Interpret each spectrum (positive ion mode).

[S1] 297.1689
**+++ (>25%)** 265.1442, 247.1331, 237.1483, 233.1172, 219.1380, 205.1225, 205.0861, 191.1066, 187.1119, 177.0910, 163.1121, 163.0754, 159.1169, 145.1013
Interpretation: Likely formula C16H24O5 ([M+H]+, ion C16H25O5+). (p = 0.90). Retention 4.7 min.
Annotated peaks: m/z 145.1013 C11H13+ | m/z 159.1169 C12H15+ | m/z 163.0754 C10H11O2+ | m/z 163.1121 C11H15O+ | m/z 177.0910 C11H13O2+ | m/z 187.1119 C13H15O+ | m/z 191.1066 C12H15O2+ | m/z 205.1225 C13H17O2+ (loss of C3H8O3) | m/z 219.1380 C14H19O2+ (loss of C2H6O3) | m/z 233.1172 C14H17O3+ (loss of C2H8O2) | m/z 237.1483 C14H21O3+ (loss of C2H4O2) | m/z 247.1331 C15H19O3+ (loss of CH6O2) | m/z 265.1442 C15H21O4+ (loss of CH4O)

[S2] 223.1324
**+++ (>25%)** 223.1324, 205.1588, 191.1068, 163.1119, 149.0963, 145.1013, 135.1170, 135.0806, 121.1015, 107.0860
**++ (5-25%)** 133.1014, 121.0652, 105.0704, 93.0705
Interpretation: Ion formula C13H19O3+; adduct and structure open. (p = 1.00). Retention 4.8 min.
Annotated peaks: m/z 93.0705 C7H9+ | m/z 105.0704 C8H9+ | m/z 107.0860 C8H11+ | m/z 121.0652 C8H9O+ | m/z 121.1015 C9H13+ | m/z 133.1014 C10H13+ (loss of C3H6O3) | m/z 135.0806 C9H11O+ (loss of C4H8O2) | m/z 135.1170 C10H15+ (loss of C3H4O3) | m/z 145.1013 C11H13+ (loss of C2H6O3) | m/z 149.0963 C10H13O+ (loss of C3H6O2) | m/z 163.1119 C11H15O+ (loss of C2H4O2) | m/z 191.1068 C12H15O2+ (loss of CH4O) | m/z 223.1324 precursor

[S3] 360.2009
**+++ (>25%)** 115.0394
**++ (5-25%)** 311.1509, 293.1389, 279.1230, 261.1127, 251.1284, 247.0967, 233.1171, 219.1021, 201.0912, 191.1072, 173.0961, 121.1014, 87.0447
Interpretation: Likely formula C17H26O7 ([M+NH4]+, ion C17H30NO7+). (p = 0.98). Retention 4.8 min.
Annotated peaks: m/z 87.0447 C4H7O2+ | m/z 115.0394 C5H7O3+ | m/z 121.1014 C9H13+ | m/z 173.0961 C12H13O+ | m/z 191.1072 C12H15O2+ | m/z 233.1171 C14H17O3+ | m/z 247.0967 C14H15O4+ | m/z 251.1284 C14H19O4+ | m/z 261.1127 C15H17O4+ (loss of C2H13NO3) | m/z 279.1230 C15H19O5+ (loss of C2H11NO2) | m/z 293.1389 C16H21O5+ (loss of CH9NO2) | m/z 311.1509 C16H23O6+ (loss of CH7NO)

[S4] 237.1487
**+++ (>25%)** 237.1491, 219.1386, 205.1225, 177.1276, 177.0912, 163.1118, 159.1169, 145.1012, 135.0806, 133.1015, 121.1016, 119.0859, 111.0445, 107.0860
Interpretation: Level 3: related to the [M+H-H2O]+ ion of Walleminone, C=C1CC(O)C(O)C(C)C(=O)CC2C1CC2(C)C, with +O -CH2 (+1.9793 Da). That gives C14H21O3+. The link is tentative. Retention 4.9 min.
Annotated peaks: m/z 107.0860 C8H11+ | m/z 111.0445 C6H7O2+ | m/z 119.0859 C9H11+ | m/z 121.1016 C9H13+ | m/z 133.1015 C10H13+ | m/z 135.0806 C9H11O+ | m/z 145.1012 C11H13+ (loss of C3H8O3) | m/z 159.1169 C12H15+ (loss of C2H6O3) | m/z 163.1118 C11H15O+ (loss of C3H6O2) | m/z 177.0912 C11H13O2+ (loss of C3H8O) | m/z 177.1276 C12H17O+ (loss of C2H4O2) | m/z 219.1386 C14H19O2+ (loss of H2O) | m/z 237.1491 precursor

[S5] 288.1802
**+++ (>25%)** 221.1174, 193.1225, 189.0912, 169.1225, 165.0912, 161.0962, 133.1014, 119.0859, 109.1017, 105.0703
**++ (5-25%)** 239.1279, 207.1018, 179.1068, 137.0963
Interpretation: Ion formula C14H26NO5+; adduct and structure open. (p = 1.00). Retention 4.9 min.
Annotated peaks: m/z 105.0703 C8H9+ | m/z 109.1017 C8H13+ | m/z 119.0859 C9H11+ | m/z 133.1014 C10H13+ | m/z 137.0963 C9H13O+ | m/z 161.0962 C11H13O+ | m/z 169.1225 C10H17O2+ | m/z 179.1068 C11H15O2+ | m/z 189.0912 C12H13O2+ (loss of C2H13NO3) | m/z 193.1225 C12H17O2+ (loss of C2H9NO3) | m/z 207.1018 C12H15O3+ (loss of C2H11NO2) | m/z 221.1174 C13H17O3+ (loss of CH9NO2) | m/z 239.1279 C13H19O4+ (loss of CH7NO)

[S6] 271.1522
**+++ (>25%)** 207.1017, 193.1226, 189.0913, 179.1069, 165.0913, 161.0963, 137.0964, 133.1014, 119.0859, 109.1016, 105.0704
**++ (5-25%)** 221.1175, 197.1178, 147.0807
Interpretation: Likely formula C14H22O5 ([M+H]+, ion C14H23O5+). (p = 0.92). Retention 4.9 min.
Annotated peaks: m/z 105.0704 C8H9+ | m/z 109.1016 C8H13+ | m/z 119.0859 C9H11+ | m/z 133.1014 C10H13+ | m/z 137.0964 C9H13O+ | m/z 147.0807 C10H11O+ | m/z 161.0963 C11H13O+ | m/z 165.0913 C10H13O2+ | m/z 179.1069 C11H15O2+ (loss of C3H8O3) | m/z 189.0913 C12H13O2+ (loss of C2H10O3) | m/z 193.1226 C12H17O2+ (loss of C2H6O3) | m/z 197.1178 C11H17O3+ (loss of C3H6O2) | m/z 207.1017 C12H15O3+ (loss of C2H8O2) | m/z 221.1175 C13H17O3+ (loss of CH6O2)

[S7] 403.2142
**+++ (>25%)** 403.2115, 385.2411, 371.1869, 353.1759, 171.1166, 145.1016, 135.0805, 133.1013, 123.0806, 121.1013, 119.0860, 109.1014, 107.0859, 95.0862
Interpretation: Ion formula C23H31O6+; adduct and structure open. (p = 1.00). Retention 5.1 min.
Annotated peaks: m/z 95.0862 C7H11+ | m/z 107.0859 C8H11+ | m/z 109.1014 C8H13+ | m/z 119.0860 C9H11+ | m/z 121.1013 C9H13+ | m/z 123.0806 C8H11O+ | m/z 133.1013 C10H13+ | m/z 135.0805 C9H11O+ | m/z 145.1016 C11H13+ | m/z 171.1166 C13H15+ | m/z 353.1759 C22H25O4+ (loss of CH6O2) | m/z 371.1869 C22H27O5+ (loss of CH4O) | m/z 403.2115 precursor

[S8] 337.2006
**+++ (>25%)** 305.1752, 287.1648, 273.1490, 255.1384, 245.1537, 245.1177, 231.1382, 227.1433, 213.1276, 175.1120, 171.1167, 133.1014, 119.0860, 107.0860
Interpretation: Ion formula C19H29O5+; adduct and structure open. (p = 1.00). Retention 5.2 min.
Annotated peaks: m/z 107.0860 C8H11+ | m/z 119.0860 C9H11+ | m/z 133.1014 C10H13+ | m/z 171.1167 C13H15+ | m/z 175.1120 C12H15O+ | m/z 227.1433 C16H19O+ | m/z 231.1382 C15H19O2+ | m/z 245.1537 C16H21O2+ (loss of C3H8O3) | m/z 255.1384 C17H19O2+ (loss of C2H10O3) | m/z 273.1490 C17H21O3+ (loss of C2H8O2) | m/z 287.1648 C18H23O3+ (loss of CH6O2) | m/z 305.1752 C18H25O4+ (loss of CH4O)

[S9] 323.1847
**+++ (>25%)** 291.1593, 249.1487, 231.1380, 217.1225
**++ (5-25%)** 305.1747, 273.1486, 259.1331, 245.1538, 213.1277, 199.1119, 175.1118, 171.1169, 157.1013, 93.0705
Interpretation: Ion formula C18H27O5+; adduct and structure open. (p = 1.00). Retention 5.2 min.
Annotated peaks: m/z 93.0705 C7H9+ | m/z 157.1013 C12H13+ | m/z 171.1169 C13H15+ | m/z 175.1118 C12H15O+ | m/z 213.1277 C15H17O+ | m/z 217.1225 C14H17O2+ | m/z 231.1380 C15H19O2+ (loss of C3H8O3) | m/z 245.1538 C16H21O2+ (loss of C2H6O3) | m/z 249.1487 C15H21O3+ (loss of C3H6O2) | m/z 259.1331 C16H19O3+ (loss of C2H8O2) | m/z 273.1486 C17H21O3+ (loss of CH6O2) | m/z 291.1593 C17H23O4+ (loss of CH4O) | m/z 305.1747 C18H25O4+ (loss of H2O)

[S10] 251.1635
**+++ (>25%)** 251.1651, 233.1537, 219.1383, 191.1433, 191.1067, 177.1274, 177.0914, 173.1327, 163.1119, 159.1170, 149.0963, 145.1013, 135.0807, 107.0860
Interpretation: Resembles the [M+H]+ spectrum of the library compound (CC(C(=O)O)=C1CCC2(C)CCC(=O)C(C)C2C1=O, m/z 265.1434); the precursor differs by +H2 -O. So [M+H]+ of C15H22O3. Likely change: a carbonyl reduced to CH2. The formula is firmer than the structure. Retention 5.2 min.
Annotated peaks: m/z 107.0860 C8H11+ | m/z 135.0807 C9H11O+ | m/z 145.1013 C11H13+ | m/z 149.0963 C10H13O+ | m/z 159.1170 C12H15+ (loss of C3H8O3) | m/z 163.1119 C11H15O+ (loss of C4H8O2) | m/z 173.1327 C13H17+ (loss of C2H6O3) | m/z 177.0914 C11H13O2+ (loss of C4H10O) | m/z 177.1274 C12H17O+ (loss of C3H6O2) | m/z 191.1067 C12H15O2+ (loss of C3H8O) | m/z 191.1433 C13H19O+ (loss of C2H4O2) | m/z 219.1383 C14H19O2+ (loss of CH4O) | m/z 233.1537 C15H21O2+ (loss of H2O) | m/z 251.1651 precursor

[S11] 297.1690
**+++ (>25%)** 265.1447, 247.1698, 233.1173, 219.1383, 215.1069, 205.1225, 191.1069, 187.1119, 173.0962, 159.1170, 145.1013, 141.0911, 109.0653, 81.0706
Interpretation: Ion formula C16H25O5+; adduct and structure open. (p = 1.00). Retention 5.2 min.
Annotated peaks: m/z 81.0706 C6H9+ | m/z 109.0653 C7H9O+ | m/z 141.0911 C8H13O2+ | m/z 145.1013 C11H13+ | m/z 159.1170 C12H15+ | m/z 187.1119 C13H15O+ | m/z 191.1069 C12H15O2+ | m/z 205.1225 C13H17O2+ (loss of C3H8O3) | m/z 215.1069 C14H15O2+ (loss of C2H10O3) | m/z 219.1383 C14H19O2+ (loss of C2H6O3) | m/z 233.1173 C14H17O3+ (loss of C2H8O2) | m/z 265.1447 C15H21O4+ (loss of CH4O)

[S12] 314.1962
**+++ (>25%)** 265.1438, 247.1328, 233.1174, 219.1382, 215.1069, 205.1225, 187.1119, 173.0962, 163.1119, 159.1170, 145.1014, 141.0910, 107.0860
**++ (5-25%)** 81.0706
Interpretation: Ion formula C16H28NO5+; adduct and structure open. (p = 0.94). Retention 5.2 min.
Annotated peaks: m/z 81.0706 C6H9+ | m/z 107.0860 C8H11+ | m/z 141.0910 C8H13O2+ | m/z 145.1014 C11H13+ | m/z 159.1170 C12H15+ | m/z 163.1119 C11H15O+ | m/z 187.1119 C13H15O+ | m/z 205.1225 C13H17O2+ | m/z 215.1069 C14H15O2+ (loss of C2H13NO3) | m/z 219.1382 C14H19O2+ (loss of C2H9NO3) | m/z 233.1174 C14H17O3+ (loss of C2H11NO2) | m/z 247.1328 C15H19O3+ (loss of CH9NO2) | m/z 265.1438 C15H21O4+ (loss of CH7NO)

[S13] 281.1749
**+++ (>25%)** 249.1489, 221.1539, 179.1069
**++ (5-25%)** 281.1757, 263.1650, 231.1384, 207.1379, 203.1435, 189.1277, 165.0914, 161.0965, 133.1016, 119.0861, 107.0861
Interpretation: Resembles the [M+H]+ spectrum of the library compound (CC(C(=O)O)=C1CCC2(C)CCC(O)C(C)C2C1=O, m/z 267.1591); the precursor differs by +CH2. That gives C16H24O4 ([M+H]+). The scaffold is a hypothesis. Retention 5.3 min.
Annotated peaks: m/z 107.0861 C8H11+ | m/z 119.0861 C9H11+ | m/z 133.1016 C10H13+ | m/z 161.0965 C11H13O+ | m/z 189.1277 C13H17O+ (loss of C3H8O3) | m/z 203.1435 C14H19O+ (loss of C2H6O3) | m/z 207.1379 C13H19O2+ (loss of C3H6O2) | m/z 221.1539 C14H21O2+ (loss of C2H4O2) | m/z 231.1384 C15H19O2+ (loss of CH6O2) | m/z 249.1489 C15H21O3+ (loss of CH4O) | m/z 263.1650 C16H23O3+ (loss of H2O) | m/z 281.1757 precursor

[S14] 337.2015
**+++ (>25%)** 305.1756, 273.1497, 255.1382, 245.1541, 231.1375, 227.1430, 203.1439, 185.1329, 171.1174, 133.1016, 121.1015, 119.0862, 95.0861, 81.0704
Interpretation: Ion formula C19H29O5+; adduct and structure open. (p = 1.00). Retention 5.6 min.
Annotated peaks: m/z 81.0704 C6H9+ | m/z 95.0861 C7H11+ | m/z 119.0862 C9H11+ | m/z 121.1015 C9H13+ | m/z 133.1016 C10H13+ | m/z 171.1174 C13H15+ | m/z 185.1329 C14H17+ | m/z 203.1439 C14H19O+ | m/z 227.1430 C16H19O+ | m/z 245.1541 C16H21O2+ (loss of C3H8O3) | m/z 255.1382 C17H19O2+ (loss of C2H10O3) | m/z 273.1497 C17H21O3+ (loss of C2H8O2) | m/z 305.1756 C18H25O4+ (loss of CH4O)

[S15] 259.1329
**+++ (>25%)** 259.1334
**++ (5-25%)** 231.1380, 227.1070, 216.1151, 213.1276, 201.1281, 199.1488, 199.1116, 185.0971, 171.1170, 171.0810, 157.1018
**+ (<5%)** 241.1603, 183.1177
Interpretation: Ion formula C16H19O3+; adduct and structure open. (p = 1.00). Retention 5.9 min.
Annotated peaks: m/z 157.1018 C12H13+ | m/z 171.0810 C12H11O+ (loss of C4H8O2) | m/z 171.1170 C13H15+ (loss of C3H4O3) | m/z 183.1177 C14H15+ (loss of C2H4O3) | m/z 185.0971 C13H13O+ (loss of C3H6O2) | m/z 199.1116 C14H15O+ (loss of C2H4O2) | m/z 201.1281 C14H17O+ (loss of C2H2O2) | m/z 213.1276 C15H17O+ (loss of CH2O2) | m/z 216.1151 C14H16O2+• | m/z 227.1070 C15H15O2+ (loss of CH4O) | m/z 231.1380 C15H19O2+ (loss of CO) | m/z 259.1334 precursor

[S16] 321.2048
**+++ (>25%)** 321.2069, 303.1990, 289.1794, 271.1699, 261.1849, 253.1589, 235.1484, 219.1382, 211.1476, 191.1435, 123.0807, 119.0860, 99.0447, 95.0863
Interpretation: Ion formula C19H29O4+; adduct and structure open. (p = 1.00). Retention 5.9 min.
Annotated peaks: m/z 95.0863 C7H11+ | m/z 99.0447 C5H7O2+ | m/z 119.0860 C9H11+ | m/z 123.0807 C8H11O+ | m/z 191.1435 C13H19O+ | m/z 219.1382 C14H19O2+ | m/z 235.1484 C18H19+ (loss of CH10O4) | m/z 253.1589 C18H21O+ (loss of CH8O3) | m/z 261.1849 C17H25O2+ (loss of C2H4O2) | m/z 271.1699 C18H23O2+ (loss of CH6O2) | m/z 321.2069 precursor

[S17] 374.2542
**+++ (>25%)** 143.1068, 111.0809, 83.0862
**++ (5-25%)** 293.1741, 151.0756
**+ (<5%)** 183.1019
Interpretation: Likely formula C19H32O6 ([M+NH4]+, ion C19H36NO6+). (p = 0.95). Retention 5.9 min.
Annotated peaks: m/z 83.0862 C6H11+ | m/z 111.0809 C7H11O+ | m/z 143.1068 C8H15O2+ | m/z 151.0756 C9H11O2+ | m/z 183.1019 C10H15O3+

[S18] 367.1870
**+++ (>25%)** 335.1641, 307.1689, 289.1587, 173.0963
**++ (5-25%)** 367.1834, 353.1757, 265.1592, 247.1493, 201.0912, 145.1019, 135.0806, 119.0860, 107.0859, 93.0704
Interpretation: Likely formula C21H28O4 ([M+Na]+, ion C21H28NaO4+). (p = 0.94). Retention 5.9 min.
Annotated peaks: m/z 93.0704 C7H9+ | m/z 107.0859 C8H11+ | m/z 119.0860 C9H11+ | m/z 135.0806 C9H11O+ | m/z 145.1019 C11H13+ | m/z 173.0963 C12H13O+ | m/z 201.0912 C13H13O2+ | m/z 247.1493 C19H19+ | m/z 265.1592 C19H21O+ | m/z 307.1689 C19H24NaO2+ (loss of C2H4O2) | m/z 335.1641 C20H24NaO3+ (loss of CH4O)

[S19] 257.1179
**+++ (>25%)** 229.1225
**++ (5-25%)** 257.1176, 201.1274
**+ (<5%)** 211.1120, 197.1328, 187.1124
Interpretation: Ion formula C16H17O3+; adduct and structure open. (p = 0.98). Retention 6.0 min.
Annotated peaks: m/z 187.1124 C13H15O+ (loss of C3H2O2) | m/z 201.1274 C14H17O+ (loss of C2O2) | m/z 211.1120 C15H15O+ (loss of CH2O2) | m/z 229.1225 C15H17O2+ (loss of CO) | m/z 257.1176 precursor

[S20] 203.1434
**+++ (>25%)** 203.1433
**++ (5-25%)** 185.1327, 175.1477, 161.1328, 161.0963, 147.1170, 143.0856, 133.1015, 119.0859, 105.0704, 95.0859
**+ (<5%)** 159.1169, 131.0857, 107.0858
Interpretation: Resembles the [M+H-H2O]+ spectrum of 3-(2-methylpropyl)-3a,4,5,6-tetrahydro-2-benzofuran-1(3h)-one (CC(C)CC1OC(=O)C2=CCCCC21, m/z 177.1274); the precursor differs by +C2H2. Ion formula C14H19O+. Likely change: C2H2 more (two carbons and a double bond). The scaffold is a hypothesis. Retention 6.0 min.
Annotated peaks: m/z 95.0859 C7H11+ | m/z 105.0704 C8H9+ (loss of C6H10O) | m/z 107.0858 C8H11+ (loss of C6H8O) | m/z 119.0859 C9H11+ (loss of C5H8O) | m/z 131.0857 C10H11+ (loss of C4H8O) | m/z 133.1015 C10H13+ (loss of C4H6O) | m/z 143.0856 C11H11+ (loss of C3H8O) | m/z 147.1170 C11H15+ (loss of C3H4O) | m/z 159.1169 C12H15+ (loss of C2H4O) | m/z 161.0963 C11H13O+ (loss of C3H6) | m/z 161.1328 C12H17+ (loss of C2H2O) | m/z 185.1327 C14H17+ (loss of H2O) | m/z 203.1433 precursor

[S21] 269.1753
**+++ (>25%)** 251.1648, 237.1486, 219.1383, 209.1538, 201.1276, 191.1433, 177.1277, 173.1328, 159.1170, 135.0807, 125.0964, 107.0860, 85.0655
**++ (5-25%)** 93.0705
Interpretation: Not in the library, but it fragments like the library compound (CC(C(=O)O)=C1CCC2(C)CCC(=O)C(C)C2C1=O) offset by +4.0313 = +H4. So [M+H]+ of C15H24O4. The link is tentative. Retention 6.1 min.
Annotated peaks: m/z 93.0705 C7H9+ | m/z 107.0860 C8H11+ | m/z 125.0964 C8H13O+ | m/z 135.0807 C9H11O+ | m/z 159.1170 C12H15+ | m/z 173.1328 C13H17+ (loss of C2H8O4) | m/z 177.1277 C12H17O+ (loss of C3H8O3) | m/z 191.1433 C13H19O+ (loss of C2H6O3) | m/z 201.1276 C14H17O+ (loss of CH8O3) | m/z 209.1538 C13H21O2+ (loss of C2H4O2) | m/z 219.1383 C14H19O2+ (loss of CH6O2) | m/z 237.1486 C14H21O3+ (loss of CH4O) | m/z 251.1648 C15H23O3+ (loss of H2O)

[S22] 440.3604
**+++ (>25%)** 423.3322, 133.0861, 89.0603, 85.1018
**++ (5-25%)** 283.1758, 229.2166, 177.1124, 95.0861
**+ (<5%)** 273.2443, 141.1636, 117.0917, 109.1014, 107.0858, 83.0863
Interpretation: Likely formula C22H46O7 ([M+NH4]+, ion C22H50NO7+). Class: Organooxygen compounds. (p = 0.98). Retention 6.1 min.
Structure candidates for C22H46O7 [M+NH4]+, most likely first: CCCCCCCCCCOCCOCCOCCOCCOCCOCCO 44% | CC(C)CCCCCCCOCCOCCOCCOCCOCCOCCO 5% | not listed 51%
Annotated peaks: m/z 83.0863 C6H11+ | m/z 85.1018 C6H13+ | m/z 89.0603 C4H9O2+ | m/z 95.0861 C7H11+ | m/z 107.0858 C8H11+ | m/z 109.1014 C8H13+ | m/z 117.0917 C6H13O2+ | m/z 133.0861 C6H13O3+ | m/z 141.1636 C10H21+ | m/z 177.1124 C8H17O4+ | m/z 229.2166 C14H29O2+ | m/z 283.1758 C12H27O7+ | m/z 423.3322 C22H47O7+ (loss of NH3)

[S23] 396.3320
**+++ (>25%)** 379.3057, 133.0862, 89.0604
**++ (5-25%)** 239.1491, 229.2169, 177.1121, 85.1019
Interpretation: Likely formula C20H42O6 ([M+NH4]+, ion C20H46NO6+). Class: Organooxygen compounds. (p = 0.95). Retention 6.1 min.
Structure candidates for C20H42O6 [M+NH4]+, most likely first: 2-[2-[2-[2-(2-decoxyethoxy)ethoxy]ethoxy]ethoxy]ethanol, CCCCCCCCCCOCCOCCOCCOCCOCCO 52% | CCCCC(C)CCCCOCCOCCOCCOCCOCCO 6% | CCCCCCC(C)CCOCCOCCOCCOCCOCCO 5% | CC(C)CCCCCCCOCCOCCOCCOCCOCCO 4% | CCCCCC(C)CCCOCCOCCOCCOCCOCCO 4% | not listed 29%
Annotated peaks: m/z 85.1019 C6H13+ | m/z 89.0604 C4H9O2+ | m/z 133.0862 C6H13O3+ | m/z 177.1121 C8H17O4+ | m/z 239.1491 C10H23O6+ | m/z 379.3057 C20H43O6+ (loss of NH3)

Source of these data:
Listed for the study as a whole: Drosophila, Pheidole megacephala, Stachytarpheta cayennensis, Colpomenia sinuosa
Instrument: Q Exactive
This injection: latitude and longitude as deposited: 21.64 N, 158.06 W; material: seawater dissolved organic matter; extract: methanol (100%); method: C18 reverse phase, positive mode, Q Exactive
Study: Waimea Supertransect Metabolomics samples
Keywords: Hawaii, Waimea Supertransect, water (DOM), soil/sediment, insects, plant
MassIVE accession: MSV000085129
